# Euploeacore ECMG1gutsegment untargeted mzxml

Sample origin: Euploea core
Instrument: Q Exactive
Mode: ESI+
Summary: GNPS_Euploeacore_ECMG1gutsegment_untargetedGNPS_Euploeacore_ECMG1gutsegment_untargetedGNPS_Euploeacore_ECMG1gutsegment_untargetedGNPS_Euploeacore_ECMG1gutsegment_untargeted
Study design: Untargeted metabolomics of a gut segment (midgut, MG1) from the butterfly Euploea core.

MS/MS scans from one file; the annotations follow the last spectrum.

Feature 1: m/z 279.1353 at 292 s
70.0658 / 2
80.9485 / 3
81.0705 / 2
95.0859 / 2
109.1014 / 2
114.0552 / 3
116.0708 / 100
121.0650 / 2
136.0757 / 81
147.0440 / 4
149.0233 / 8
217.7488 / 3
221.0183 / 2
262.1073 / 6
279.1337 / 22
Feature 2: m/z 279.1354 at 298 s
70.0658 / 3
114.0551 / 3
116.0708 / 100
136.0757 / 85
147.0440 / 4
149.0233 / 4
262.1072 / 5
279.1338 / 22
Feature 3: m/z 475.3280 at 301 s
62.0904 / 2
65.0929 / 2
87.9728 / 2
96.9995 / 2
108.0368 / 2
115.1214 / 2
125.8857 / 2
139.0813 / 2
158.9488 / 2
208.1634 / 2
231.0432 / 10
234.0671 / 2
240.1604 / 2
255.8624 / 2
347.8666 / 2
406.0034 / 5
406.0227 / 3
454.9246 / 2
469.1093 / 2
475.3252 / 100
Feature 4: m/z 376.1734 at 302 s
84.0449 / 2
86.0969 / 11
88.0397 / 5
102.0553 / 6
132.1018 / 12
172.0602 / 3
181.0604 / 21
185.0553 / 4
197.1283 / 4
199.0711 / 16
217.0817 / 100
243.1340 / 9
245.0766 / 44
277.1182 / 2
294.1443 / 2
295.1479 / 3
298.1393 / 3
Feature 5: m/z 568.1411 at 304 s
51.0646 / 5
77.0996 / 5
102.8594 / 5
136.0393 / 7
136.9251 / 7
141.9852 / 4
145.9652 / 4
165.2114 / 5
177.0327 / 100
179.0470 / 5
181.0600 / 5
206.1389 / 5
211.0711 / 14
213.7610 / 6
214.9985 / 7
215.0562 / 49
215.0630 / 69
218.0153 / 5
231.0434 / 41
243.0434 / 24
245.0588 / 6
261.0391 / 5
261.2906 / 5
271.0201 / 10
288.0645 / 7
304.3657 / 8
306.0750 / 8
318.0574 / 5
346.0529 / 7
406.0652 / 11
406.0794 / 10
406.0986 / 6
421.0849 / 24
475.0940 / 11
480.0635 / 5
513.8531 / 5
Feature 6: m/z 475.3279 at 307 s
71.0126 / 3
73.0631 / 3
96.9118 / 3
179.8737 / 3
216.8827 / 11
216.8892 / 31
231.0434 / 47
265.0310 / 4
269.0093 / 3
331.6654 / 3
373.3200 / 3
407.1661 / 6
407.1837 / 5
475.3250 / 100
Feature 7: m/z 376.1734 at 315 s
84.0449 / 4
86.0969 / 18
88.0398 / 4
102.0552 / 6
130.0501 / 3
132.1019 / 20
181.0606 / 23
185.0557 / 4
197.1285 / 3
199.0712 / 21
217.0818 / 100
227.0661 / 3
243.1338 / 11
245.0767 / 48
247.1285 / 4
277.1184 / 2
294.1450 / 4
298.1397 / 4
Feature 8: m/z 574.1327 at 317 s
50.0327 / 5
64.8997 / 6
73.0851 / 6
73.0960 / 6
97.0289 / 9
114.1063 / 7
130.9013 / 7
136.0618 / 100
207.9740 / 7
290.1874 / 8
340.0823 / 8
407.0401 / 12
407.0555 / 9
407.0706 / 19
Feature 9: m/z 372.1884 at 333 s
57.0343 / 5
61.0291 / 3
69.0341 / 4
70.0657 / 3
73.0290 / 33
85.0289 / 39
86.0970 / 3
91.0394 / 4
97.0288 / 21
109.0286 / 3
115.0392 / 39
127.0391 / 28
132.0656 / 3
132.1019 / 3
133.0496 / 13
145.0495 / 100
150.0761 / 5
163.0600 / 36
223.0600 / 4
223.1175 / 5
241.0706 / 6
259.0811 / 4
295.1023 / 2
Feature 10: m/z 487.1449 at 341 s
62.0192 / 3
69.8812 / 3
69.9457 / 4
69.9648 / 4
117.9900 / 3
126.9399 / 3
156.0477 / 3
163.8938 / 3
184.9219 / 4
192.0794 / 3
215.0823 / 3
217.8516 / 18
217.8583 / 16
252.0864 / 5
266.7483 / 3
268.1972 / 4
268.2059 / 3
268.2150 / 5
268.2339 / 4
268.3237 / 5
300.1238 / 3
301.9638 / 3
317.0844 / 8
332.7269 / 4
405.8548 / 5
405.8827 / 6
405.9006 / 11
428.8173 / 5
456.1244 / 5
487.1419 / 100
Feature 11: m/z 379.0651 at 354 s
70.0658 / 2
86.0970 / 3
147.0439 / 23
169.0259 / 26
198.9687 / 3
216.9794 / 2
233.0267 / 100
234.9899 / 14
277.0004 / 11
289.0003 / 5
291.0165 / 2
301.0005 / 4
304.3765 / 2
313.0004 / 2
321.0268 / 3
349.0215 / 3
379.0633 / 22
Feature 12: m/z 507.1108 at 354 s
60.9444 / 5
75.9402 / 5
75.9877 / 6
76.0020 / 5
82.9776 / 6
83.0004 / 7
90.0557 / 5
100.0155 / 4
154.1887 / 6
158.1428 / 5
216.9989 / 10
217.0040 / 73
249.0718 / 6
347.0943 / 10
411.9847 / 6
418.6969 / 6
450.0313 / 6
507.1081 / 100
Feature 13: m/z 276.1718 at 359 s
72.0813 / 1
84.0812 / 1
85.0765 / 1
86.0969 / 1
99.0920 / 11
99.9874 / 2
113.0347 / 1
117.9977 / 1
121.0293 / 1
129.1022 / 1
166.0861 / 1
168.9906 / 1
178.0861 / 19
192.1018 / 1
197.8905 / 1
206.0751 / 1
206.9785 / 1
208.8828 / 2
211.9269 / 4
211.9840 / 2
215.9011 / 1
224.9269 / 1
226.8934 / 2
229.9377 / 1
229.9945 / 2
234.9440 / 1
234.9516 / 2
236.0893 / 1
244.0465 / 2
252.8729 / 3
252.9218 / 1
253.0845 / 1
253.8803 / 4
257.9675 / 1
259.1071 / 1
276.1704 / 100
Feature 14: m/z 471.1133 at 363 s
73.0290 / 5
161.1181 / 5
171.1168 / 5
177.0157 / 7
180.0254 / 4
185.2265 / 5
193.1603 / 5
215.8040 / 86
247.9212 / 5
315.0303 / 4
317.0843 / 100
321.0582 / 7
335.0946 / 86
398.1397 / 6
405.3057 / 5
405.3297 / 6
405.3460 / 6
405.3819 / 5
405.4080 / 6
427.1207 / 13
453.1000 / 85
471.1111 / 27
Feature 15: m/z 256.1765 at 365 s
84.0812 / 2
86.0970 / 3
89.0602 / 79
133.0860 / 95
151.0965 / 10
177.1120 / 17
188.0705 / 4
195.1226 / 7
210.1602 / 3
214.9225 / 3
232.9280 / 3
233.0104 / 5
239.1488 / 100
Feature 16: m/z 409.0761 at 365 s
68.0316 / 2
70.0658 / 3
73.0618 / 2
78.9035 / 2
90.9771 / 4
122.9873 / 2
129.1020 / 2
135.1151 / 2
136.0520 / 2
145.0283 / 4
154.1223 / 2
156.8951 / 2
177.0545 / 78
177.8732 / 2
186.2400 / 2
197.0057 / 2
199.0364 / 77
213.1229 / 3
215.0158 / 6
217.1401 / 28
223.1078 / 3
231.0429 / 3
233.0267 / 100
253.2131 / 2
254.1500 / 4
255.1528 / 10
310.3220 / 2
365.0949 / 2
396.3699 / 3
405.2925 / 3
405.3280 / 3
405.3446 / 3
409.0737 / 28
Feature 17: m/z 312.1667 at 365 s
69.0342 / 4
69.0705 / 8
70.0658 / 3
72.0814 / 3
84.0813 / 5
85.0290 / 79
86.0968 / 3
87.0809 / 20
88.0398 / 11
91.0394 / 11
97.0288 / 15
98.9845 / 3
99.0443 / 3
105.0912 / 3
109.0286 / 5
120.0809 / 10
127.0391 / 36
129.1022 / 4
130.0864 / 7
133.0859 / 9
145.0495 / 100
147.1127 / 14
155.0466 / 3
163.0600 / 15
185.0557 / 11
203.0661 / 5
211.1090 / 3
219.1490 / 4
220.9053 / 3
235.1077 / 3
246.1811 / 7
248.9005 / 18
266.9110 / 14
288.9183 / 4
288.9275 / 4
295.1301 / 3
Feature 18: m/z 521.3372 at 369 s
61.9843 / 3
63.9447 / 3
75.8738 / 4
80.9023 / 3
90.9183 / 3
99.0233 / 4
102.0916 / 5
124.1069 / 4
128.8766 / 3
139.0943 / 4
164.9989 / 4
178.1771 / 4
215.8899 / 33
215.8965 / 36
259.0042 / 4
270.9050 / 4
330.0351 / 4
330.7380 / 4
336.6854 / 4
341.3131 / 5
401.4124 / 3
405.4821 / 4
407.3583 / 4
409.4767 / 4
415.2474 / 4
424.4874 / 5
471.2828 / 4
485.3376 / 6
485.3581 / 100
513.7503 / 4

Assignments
1 (279.1353): Level 2: tyrosyl-proline | C14H18N2O4 | [M+H]+ | NC(Cc1ccc(O)cc1)C(=O)N1CCCC1C(=O)O. Compound class: Organic acids and derivatives / Carboxylic acids and derivatives.
Peak formulas, by exact mass: m/z 279.1337 precursor; m/z 262.1073 C14H16NO4+; m/z 149.0233 C8H5O3+; m/z 147.0440 C9H7O2+; m/z 136.0757 C8H10NO+ tyrosine immonium; m/z 116.0708 C5H10NO2+ (*N1CCCC1C(=O)O); m/z 114.0552 C5H8NO2+ (*N1CCCC1C(=O)O); m/z 70.0658 C4H8N+ pyrrolinium (proline/pyrrolidine immonium)
2 (279.1354): Level 2: tyrosyl-proline | C14H18N2O4 | [M+H]+ | NC(Cc1ccc(O)cc1)C(=O)N1CCCC1C(=O)O. (Carboxylic acids and derivatives).
Peak formulas, by exact mass: m/z 279.1338 precursor; m/z 262.1072 C14H16NO4+; m/z 149.0233 C8H5O3+; m/z 147.0440 C9H7O2+; m/z 136.0757 C8H10NO+ tyrosine immonium; m/z 116.0708 C5H10NO2+ (*N1CCCC1C(=O)O); m/z 114.0551 C5H8NO2+ (*N1CCCC1C(=O)O); m/z 70.0658 C4H8N+ pyrrolinium (proline/pyrrolidine immonium)
3 (475.3280): Unknown.
4 (376.1734): Ion C15H26N3O8+, likely [M+H]+ of C15H25N3O8; structure open. Likely class: Polypeptides.
Ranked candidates for C15H25N3O8 [M+H]+: Asp-Glu-Leu, CC(C)CC(NC(=O)C(CCC(=O)O)NC(=O)C(N)CC(=O)O)C(=O)O: 0.10; Asp-Glu-Ile, CCC(C)C(NC(=O)C(CCC(=O)O)NC(=O)C(N)CC(=O)O)C(=O)O: 0.07; Glu-Asp-Ile, CCC(C)C(NC(=O)C(CC(=O)O)NC(=O)C(N)CCC(=O)O)C(=O)O: 0.04; not listed: 0.79
Peak formulas, by exact mass: m/z 245.0766 C9H13N2O6+; m/z 243.1340 C11H19N2O4+; m/z 217.0817 C8H13N2O5+; m/z 199.0711 C8H11N2O4+; m/z 181.0604 C8H9N2O3+; m/z 132.1018 C6H14NO2+; m/z 102.0553 C4H8NO2+; m/z 88.0397 C3H6NO2+; m/z 86.0969 C5H12N+
5 (568.1411): No confident match or formula.
6 (475.3279): No confident match or formula.
7 (376.1734): Ion C15H26N3O8+, likely [M+H]+ of C15H25N3O8; structure open. Likely class: Polypeptides.
Ranked candidates for C15H25N3O8 [M+H]+: Asp-Glu-Leu, CC(C)CC(NC(=O)C(CCC(=O)O)NC(=O)C(N)CC(=O)O)C(=O)O: 0.10; Asp-Glu-Ile, CCC(C)C(NC(=O)C(CCC(=O)O)NC(=O)C(N)CC(=O)O)C(=O)O: 0.07; Glu-Asp-Ile, CCC(C)C(NC(=O)C(CC(=O)O)NC(=O)C(N)CCC(=O)O)C(=O)O: 0.04; not listed: 0.79
Peak formulas, by exact mass: m/z 247.1285 C10H19N2O5+; m/z 245.0767 C9H13N2O6+; m/z 243.1338 C11H19N2O4+; m/z 217.0818 C8H13N2O5+; m/z 199.0712 C8H11N2O4+; m/z 181.0606 C8H9N2O3+; m/z 132.1019 C6H14NO2+; m/z 102.0552 C4H8NO2+; m/z 88.0398 C3H6NO2+; m/z 86.0969 C5H12N+; m/z 84.0449 C4H6NO+
8 (574.1327): Not annotated.
9 (372.1884): Ion C14H30NO10+, likely [M+NH4]+ of C14H26O10; structure open. Likely class: Organooxygen compounds.
Ranked candidates for C14H26O10 [M+NH4]+: CCCOC1OC(COC2OCC(O)C(O)C2O)C(O)C(O)C1O: 0.17; CC(C)OC1OC(COC2OCC(O)C(O)C2O)C(O)C(O)C1O: 0.04; CC(C)OC1OC(COC2OCC(O)(CO)C2O)C(O)C(O)C1O: 0.03; not listed: 0.76
Peak formulas, by exact mass: m/z 241.0706 C11H13O6+; m/z 223.1175 C9H19O6+; m/z 163.0600 C6H11O5+; m/z 150.0761 C5H12NO4+; m/z 145.0495 C6H9O4+; m/z 133.0496 C5H9O4+; m/z 127.0391 C6H7O3+; m/z 115.0392 C5H7O3+; m/z 97.0288 C5H5O2+; m/z 85.0289 C4H5O2+; m/z 73.0290 C3H5O2+; m/z 69.0341 C4H5O+; m/z 57.0343 C3H5O+
10 (487.1449): Unknown.
11 (379.0651): No annotation.
12 (507.1108): Unassigned.
13 (276.1718): Unassigned.
14 (471.1133): Unassigned.
15 (256.1765): pentaethylene glycol, OCCOCCOCCOCCOCCO; C10H22O6, [M+NH4]+. No standard was run. Likely class: Organooxygen compounds.
Ranked candidates for C10H22O6 [M+NH4]+: pentaethylene glycol, OCCOCCOCCOCCOCCO: 0.90; not listed: 0.10
Peak formulas, by exact mass: m/z 239.1488 C10H23O6+; m/z 195.1226 C8H19O5+ (*OCCOCCOCCOCCO); m/z 177.1120 C8H17O4+ (*CCOCCOCCOCCO); m/z 151.0965 C6H15O4+ (*OCCOCCOCCO); m/z 133.0860 C6H13O3+ (*CCOCCOCCO); m/z 89.0602 C4H9O2+ (*CCOCCO)
16 (409.0761): O-Feruloylgalactaric acid, COc1cc(C=CC(=O)OC(C(=O)O)C(O)C(O)C(O)C(=O)O)ccc1O or a close isomer (C16H18O11, [M+Na]+). Likely class: Organooxygen compounds.
Ranked candidates for C16H18O11 [M+Na]+: O-Feruloylgalactaric acid, COc1cc(C=CC(=O)OC(C(=O)O)C(O)C(O)C(O)C(=O)O)ccc1O: 0.40; not listed: 0.60
Peak formulas, by exact mass: m/z 409.0737 precursor; m/z 233.0267 C6H10NaO8+; m/z 215.0158 C6H8NaO7+; m/z 199.0364 C10H8NaO3+; m/z 177.0545 C10H9O3+; m/z 145.0283 C9H5O2+
17 (312.1667): Ion C12H26NO8+, likely [M+NH4]+ of C12H22O8; structure open.
Peak formulas, by exact mass: m/z 163.0600 C6H11O5+; m/z 145.0495 C6H9O4+; m/z 133.0859 C6H13O3+; m/z 127.0391 C6H7O3+; m/z 109.0286 C6H5O2+; m/z 97.0288 C5H5O2+; m/z 91.0394 C3H7O3+; m/z 87.0809 C5H11O+; m/z 85.0290 C4H5O2+; m/z 69.0705 C5H9+; m/z 69.0342 C4H5O+
18 (521.3372): Unknown.
